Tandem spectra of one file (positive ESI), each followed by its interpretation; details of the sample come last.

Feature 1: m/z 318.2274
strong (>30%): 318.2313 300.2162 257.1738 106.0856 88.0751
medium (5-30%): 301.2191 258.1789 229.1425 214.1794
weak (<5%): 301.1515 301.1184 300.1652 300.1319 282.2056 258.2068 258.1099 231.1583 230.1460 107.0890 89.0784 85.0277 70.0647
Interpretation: Unknown. Retention time: 5.5 min.

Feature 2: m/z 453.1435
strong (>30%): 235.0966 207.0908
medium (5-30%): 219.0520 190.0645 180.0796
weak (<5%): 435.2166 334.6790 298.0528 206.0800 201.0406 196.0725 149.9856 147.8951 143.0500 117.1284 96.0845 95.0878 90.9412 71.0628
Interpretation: Ion formula C22H22ClN6O3+; adduct and structure open. Estimated probability 0.93. Retention time: 5.6 min.
Peak formulas, by exact mass: 180.0796 C13H10N+; 190.0645 C14H8N+; 207.0908 C14H11N2+; 219.0520 C8H12ClN2O3+; 235.0966 C14H11N4+

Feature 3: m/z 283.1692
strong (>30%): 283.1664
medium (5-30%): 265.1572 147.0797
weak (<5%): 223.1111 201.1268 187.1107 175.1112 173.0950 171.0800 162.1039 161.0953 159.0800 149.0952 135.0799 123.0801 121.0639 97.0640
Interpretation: Ion formula C19H23O2+; adduct and structure open. Estimated probability 1.00. Retention time: 5.7 min.
Peak formulas, by exact mass: 97.0640 C6H9O+ loss of C13H14O; 121.0639 C8H9O+ loss of C11H14O; 123.0801 C8H11O+ loss of C11H12O; 135.0799 C9H11O+ loss of C10H12O; 147.0797 C10H11O+ loss of C9H12O; 149.0952 C10H13O+ loss of C9H10O; 159.0800 C11H11O+ loss of C8H12O; 161.0953 C11H13O+ loss of C8H10O; 162.1039 C11H14O+•; 171.0800 C12H11O+ loss of C7H12O; 173.0950 C12H13O+ loss of C7H10O; 175.1112 C12H15O+ loss of C7H8O; 187.1107 C13H15O+ loss of C6H8O; 201.1268 C14H17O+ loss of C5H6O; 223.1111 C16H15O+ loss of C3H8O; 265.1572 C19H21O+ loss of H2O; 283.1664 precursor
Chance of each structure for C19H22O2 [M+H]+: CC12C=CC(=O)C=C1CCC1=C2CCC2(C)C(=O)CCC12 (30%); something else (70%)

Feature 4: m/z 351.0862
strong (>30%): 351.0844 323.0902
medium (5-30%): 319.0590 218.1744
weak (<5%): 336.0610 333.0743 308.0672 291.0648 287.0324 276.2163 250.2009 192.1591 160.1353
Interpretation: Ion formula C20H15O6+; adduct and structure open. Estimated probability 0.99. Retention time: 5.4 min.
Peak formulas, by exact mass: 291.0648 C18H11O4+ loss of C2H4O2; 319.0590 C19H11O5+ loss of CH4O; 323.0902 C19H15O5+ loss of CO; 351.0844 precursor

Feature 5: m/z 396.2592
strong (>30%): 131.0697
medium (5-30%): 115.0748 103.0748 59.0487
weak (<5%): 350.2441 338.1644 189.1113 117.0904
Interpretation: Likely formula C18H34O8 ([M+NH4]+, ion C18H38NO8+). Estimated probability 0.92. Retention time: 6.0 min.
Peak formulas, by exact mass: 59.0487 C3H7O+; 103.0748 C5H11O2+; 115.0748 C6H11O2+; 131.0697 C6H11O3+

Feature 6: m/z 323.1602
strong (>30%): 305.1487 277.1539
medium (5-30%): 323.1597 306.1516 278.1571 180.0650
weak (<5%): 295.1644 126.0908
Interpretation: Likely formula C16H22N2O5 ([M+H]+, ion C16H23N2O5+). Estimated probability 0.89. Retention time: 5.3 min.
Peak formulas, by exact mass: 180.0650 C9H10NO3+ loss of C7H13NO2; 277.1539 C15H21N2O3+ loss of CH2O2; 305.1487 C16H21N2O4+ loss of H2O; 323.1597 precursor

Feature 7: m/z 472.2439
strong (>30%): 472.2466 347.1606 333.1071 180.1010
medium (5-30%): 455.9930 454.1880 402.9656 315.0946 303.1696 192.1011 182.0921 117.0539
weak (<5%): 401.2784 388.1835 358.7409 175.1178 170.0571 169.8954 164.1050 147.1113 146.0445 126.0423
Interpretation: No annotation. Retention time: 5.4 min.

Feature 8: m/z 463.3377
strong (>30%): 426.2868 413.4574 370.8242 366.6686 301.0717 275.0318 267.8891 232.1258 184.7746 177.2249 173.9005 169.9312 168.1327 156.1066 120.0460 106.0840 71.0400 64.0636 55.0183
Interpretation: Unassigned. Retention time: 5.6 min.

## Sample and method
Source given for the study: environmental samples
Instrument: LTQ Orbitrap Elite
Material: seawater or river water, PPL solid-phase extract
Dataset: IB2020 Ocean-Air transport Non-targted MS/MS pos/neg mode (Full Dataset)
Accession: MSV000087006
